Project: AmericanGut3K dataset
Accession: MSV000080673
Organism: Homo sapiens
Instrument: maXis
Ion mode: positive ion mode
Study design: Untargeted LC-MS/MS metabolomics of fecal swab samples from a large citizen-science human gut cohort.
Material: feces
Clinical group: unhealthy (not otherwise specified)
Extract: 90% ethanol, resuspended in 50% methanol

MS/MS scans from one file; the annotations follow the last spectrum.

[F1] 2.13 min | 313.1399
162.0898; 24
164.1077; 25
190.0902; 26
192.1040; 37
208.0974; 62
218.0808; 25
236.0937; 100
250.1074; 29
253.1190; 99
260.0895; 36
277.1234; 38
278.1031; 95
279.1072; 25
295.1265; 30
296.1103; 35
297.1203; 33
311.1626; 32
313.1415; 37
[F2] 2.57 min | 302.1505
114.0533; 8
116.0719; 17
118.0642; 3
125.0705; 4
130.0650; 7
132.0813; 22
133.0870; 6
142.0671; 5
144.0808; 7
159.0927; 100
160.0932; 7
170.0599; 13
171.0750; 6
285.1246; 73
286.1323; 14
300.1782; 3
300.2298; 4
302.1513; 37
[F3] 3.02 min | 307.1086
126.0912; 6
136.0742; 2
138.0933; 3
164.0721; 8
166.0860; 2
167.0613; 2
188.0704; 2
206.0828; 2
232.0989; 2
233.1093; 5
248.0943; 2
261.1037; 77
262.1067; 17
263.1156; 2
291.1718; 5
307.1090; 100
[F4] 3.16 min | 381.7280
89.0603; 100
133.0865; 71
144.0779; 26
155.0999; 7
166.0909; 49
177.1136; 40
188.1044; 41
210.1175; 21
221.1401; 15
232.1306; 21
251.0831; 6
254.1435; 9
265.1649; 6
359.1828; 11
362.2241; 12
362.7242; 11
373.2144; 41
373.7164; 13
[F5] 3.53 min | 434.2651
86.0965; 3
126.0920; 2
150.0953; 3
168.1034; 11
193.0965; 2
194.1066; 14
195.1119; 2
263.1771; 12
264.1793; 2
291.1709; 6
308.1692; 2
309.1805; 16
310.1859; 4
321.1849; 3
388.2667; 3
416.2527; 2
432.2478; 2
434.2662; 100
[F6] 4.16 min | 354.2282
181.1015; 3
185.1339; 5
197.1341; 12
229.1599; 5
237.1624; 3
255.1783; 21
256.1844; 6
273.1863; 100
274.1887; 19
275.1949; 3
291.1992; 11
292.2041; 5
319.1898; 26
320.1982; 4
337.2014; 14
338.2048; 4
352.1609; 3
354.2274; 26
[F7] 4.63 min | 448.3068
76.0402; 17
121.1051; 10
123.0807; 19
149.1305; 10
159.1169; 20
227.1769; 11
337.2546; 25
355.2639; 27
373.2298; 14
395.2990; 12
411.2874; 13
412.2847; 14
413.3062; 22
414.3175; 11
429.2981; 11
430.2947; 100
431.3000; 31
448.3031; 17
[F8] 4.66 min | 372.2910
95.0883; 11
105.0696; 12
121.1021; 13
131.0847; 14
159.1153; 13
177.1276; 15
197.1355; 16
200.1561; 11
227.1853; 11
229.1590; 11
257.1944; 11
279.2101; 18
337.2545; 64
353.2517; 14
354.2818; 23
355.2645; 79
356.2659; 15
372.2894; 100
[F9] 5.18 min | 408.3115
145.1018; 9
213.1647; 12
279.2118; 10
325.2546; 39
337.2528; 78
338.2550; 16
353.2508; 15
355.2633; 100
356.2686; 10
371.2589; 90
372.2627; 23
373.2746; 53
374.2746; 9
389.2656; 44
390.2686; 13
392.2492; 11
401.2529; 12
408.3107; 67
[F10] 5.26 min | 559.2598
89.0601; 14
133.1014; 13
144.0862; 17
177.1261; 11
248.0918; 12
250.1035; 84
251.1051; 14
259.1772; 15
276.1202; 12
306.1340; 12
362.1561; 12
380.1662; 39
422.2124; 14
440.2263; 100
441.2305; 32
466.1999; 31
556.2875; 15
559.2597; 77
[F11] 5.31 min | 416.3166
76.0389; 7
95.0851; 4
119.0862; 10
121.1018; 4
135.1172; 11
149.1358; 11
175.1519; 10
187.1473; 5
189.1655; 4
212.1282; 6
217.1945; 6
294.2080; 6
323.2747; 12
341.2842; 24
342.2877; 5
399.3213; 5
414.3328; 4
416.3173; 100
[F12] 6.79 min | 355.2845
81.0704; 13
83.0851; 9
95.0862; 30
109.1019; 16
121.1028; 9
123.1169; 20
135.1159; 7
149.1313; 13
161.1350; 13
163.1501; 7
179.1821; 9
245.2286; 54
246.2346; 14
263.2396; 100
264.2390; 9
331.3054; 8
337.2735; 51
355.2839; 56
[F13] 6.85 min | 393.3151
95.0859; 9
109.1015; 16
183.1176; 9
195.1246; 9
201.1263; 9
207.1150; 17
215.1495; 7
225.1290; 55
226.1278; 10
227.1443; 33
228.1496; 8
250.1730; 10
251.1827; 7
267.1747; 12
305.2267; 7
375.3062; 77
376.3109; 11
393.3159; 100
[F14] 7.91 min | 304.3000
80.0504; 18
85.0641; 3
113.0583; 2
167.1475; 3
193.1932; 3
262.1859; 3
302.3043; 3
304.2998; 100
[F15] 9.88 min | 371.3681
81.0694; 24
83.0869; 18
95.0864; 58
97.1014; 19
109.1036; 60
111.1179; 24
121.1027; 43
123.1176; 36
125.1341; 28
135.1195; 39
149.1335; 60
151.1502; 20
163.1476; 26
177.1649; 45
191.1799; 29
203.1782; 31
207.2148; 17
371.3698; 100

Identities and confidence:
F1 (313.1399): Ion formula C14H21N2O6+; adduct and structure open. (p = 0.91).
Fragment ions: m/z 164.1077 C10H14NO+; m/z 192.1040 C11H14NO2+; m/z 208.0974 C11H14NO3+; m/z 236.0937 C12H14NO4+ (C2H7NO2 lost); m/z 250.1074 C13H16NO4+ (CH5NO2 lost); m/z 253.1190 C12H17N2O4+ (C2H4O2 lost); m/z 278.1031 C14H16NO5+ (H2O + NH3 lost); m/z 297.1203 C14H19NO6+•; m/z 313.1415 precursor
F2 (302.1505): Tentative: trp-pro (C16H19N3O3, [M+H]+), NC(Cc1c[nH]c2ccccc12)C(=O)N1CCCC1C(=O)O, or a close isomer.
Fragment ions: m/z 132.0813 C9H10N+; m/z 144.0808 C10H10N+; m/z 159.0927 C10H11N2+; m/z 170.0599 C11H8NO+; m/z 285.1246 C16H17N2O3+ (NH3 lost); m/z 302.1513 precursor
F3 (307.1086): Best ion formula, uncertain: C18H15N2O3+. (p = 0.76).
Fragment ions: m/z 164.0721 C9H10NO2+; m/z 233.1093 C16H13N2+ (C2H2O3 lost); m/z 261.1037 C17H13N2O+ (CH2O2 lost); m/z 307.1090 precursor
F4 (381.7280): No confident match or formula.
F5 (434.2651): Ion formula C23H36N3O5+; adduct and structure open.
Fragment ions: m/z 86.0965 C5H12N+; m/z 126.0920 C7H12NO+; m/z 168.1034 C9H14NO2+; m/z 194.1066 C10H14N2O2+•; m/z 263.1771 C15H23N2O2+; m/z 291.1709 C16H23N2O3+; m/z 309.1805 C16H25N2O4+; m/z 434.2662 precursor
F6 (354.2282): Likely formula C19H28O5 ([M+NH4]+, ion C19H32NO5+). (p = 0.96).
Fragment ions: m/z 185.1339 C14H17+; m/z 229.1599 C16H21O+; m/z 273.1863 C18H25O2+ (CH7NO3 lost); m/z 337.2014 C19H29O5+ (NH3 lost); m/z 354.2274 precursor
F7 (448.3068): Ion formula C26H42NO5+; adduct and structure open. (p = 0.90).
Candidates for C26H41NO5 [M+H]+, with the chance of each: 7-oxo-glycolithocholate, CC(CCC(=O)NCC(=O)O)C1CCC2C3C(=O)CC4CC(O)CCC4(C)C3CCC12C 0.15; something else 0.85
Fragment ions: m/z 76.0402 C2H6NO2+; m/z 123.0807 C8H11O+; m/z 159.1169 C12H15+; m/z 337.2546 C24H33O+; m/z 355.2639 C24H35O2+ (C2H7NO3 lost); m/z 412.2847 C26H38NO3+ (2 H2O lost); m/z 430.2947 C26H40NO4+ (H2O lost); m/z 448.3031 precursor
F8 (372.2910): Ion formula C24H38NO2+; adduct and structure open.
Fragment ions: m/z 105.0696 C8H9+; m/z 121.1021 C9H13+; m/z 177.1276 C12H17O+; m/z 200.1561 C15H20+•; m/z 229.1590 C16H21O+; m/z 337.2545 C24H33O+ (H2O + NH3 lost); m/z 354.2818 C24H36NO+ (H2O lost); m/z 355.2645 C24H35O2+ (NH3 lost); m/z 372.2894 precursor
F9 (408.3115): Ion formula C24H42NO4+; adduct and structure open. Likely class: Steroids and steroid derivatives.
Fragment ions: m/z 145.1018 C11H13+; m/z 213.1647 C16H21+; m/z 279.2118 C21H27+; m/z 325.2546 C23H33O+ (CH9NO3 lost); m/z 337.2528 C24H33O+ (H9NO3 lost); m/z 355.2633 C24H35O2+ (2 H2O + NH3 lost); m/z 373.2746 C24H37O3+ (H2O + NH3 lost); m/z 408.3107 precursor
F10 (559.2598): Likely formula C33H35FN2O5 ([M+H]+, ion C33H36FN2O5+). (p = 1.00).
Fragment ions: m/z 133.1014 C10H13+; m/z 248.0918 C13H14NO4+; m/z 250.1035 C17H13FN+; m/z 276.1202 C19H15FN+; m/z 306.1340 C16H20NO5+; m/z 559.2597 precursor
F11 (416.3166): Ion formula C26H42NO3+; adduct and structure open. (p = 0.99).
Fragment ions: m/z 76.0389 C2H6NO2+; m/z 95.0851 C7H11+; m/z 119.0862 C9H11+; m/z 121.1018 C9H13+; m/z 135.1172 C10H15+; m/z 189.1655 C14H21+; m/z 212.1282 C11H18NO3+; m/z 294.2080 C17H28NO3+; m/z 323.2747 C24H35+ (C2H7NO3 lost); m/z 341.2842 C24H37O+ (C2H5NO2 lost); m/z 416.3173 precursor
F12 (355.2845): C21H38O4, [M+H]+: MG 18:2 or an isomer (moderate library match). Double-bond position and branching are not determined.
Fragment ions: m/z 81.0704 C6H9+; m/z 83.0851 C6H11+; m/z 95.0862 C7H11+; m/z 109.1019 C8H13+; m/z 121.1028 C9H13+; m/z 123.1169 C9H15+; m/z 245.2286 C18H29+; m/z 263.2396 C18H31O+ (C3H8O3 lost); m/z 337.2735 C21H37O3+ (H2O lost); m/z 355.2839 precursor
F13 (393.3151): Ion formula C28H41O+; adduct and structure open.
Fragment ions: m/z 95.0859 C7H11+; m/z 109.1015 C8H13+; m/z 183.1176 C14H15+; m/z 225.1290 C16H17O+; m/z 227.1443 C16H19O+; m/z 250.1730 C19H22+•; m/z 267.1747 C19H23O+; m/z 305.2267 C23H29+ (C5H12O lost); m/z 375.3062 C28H39+ (H2O lost); m/z 393.3159 precursor
F14 (304.3000): Ion formula C21H38N+; adduct and structure open. (p = 0.99).
Fragment ions: m/z 80.0504 C5H6N+; m/z 304.2998 precursor
F15 (371.3681): Ion formula C27H47+; adduct and structure open.
Fragment ions: m/z 81.0694 C6H9+; m/z 83.0869 C6H11+; m/z 95.0864 C7H11+; m/z 97.1014 C7H13+; m/z 111.1179 C8H15+; m/z 121.1027 C9H13+; m/z 123.1176 C9H15+; m/z 125.1341 C9H17+; m/z 149.1335 C11H17+; m/z 177.1649 C13H21+; m/z 191.1799 C14H23+; m/z 371.3698 precursor
